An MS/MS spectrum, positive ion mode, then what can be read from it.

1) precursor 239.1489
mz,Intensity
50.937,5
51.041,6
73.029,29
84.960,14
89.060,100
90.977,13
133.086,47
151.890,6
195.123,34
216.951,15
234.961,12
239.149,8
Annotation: [M+H]+ of C10H22O6: pentaethylene glycol, OCCOCCOCCOCCOCCO, or an isomer much like it. (p = 0.91). Observed at 0.6 min.
Structure candidates for C10H22O6 [M+H]+, most likely first: 0.45 pentaethylene glycol, OCCOCCOCCOCCOCCO; 0.55 not listed
Peaks: m/z 73.029 C3H5O2+ (C7H18O4 lost); m/z 89.060 C4H9O2+ (C6H14O4 lost); m/z 133.086 C6H13O3+ (C4H10O3 lost); m/z 195.123 C8H19O5+ (C2H4O lost); m/z 239.149 precursor

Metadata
MS platform: Q Exactive
Study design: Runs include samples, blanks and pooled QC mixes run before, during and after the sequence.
Study: Laboratory UC Berkeley Metabolomics
Tags: metabolomics, LC/MS
Repository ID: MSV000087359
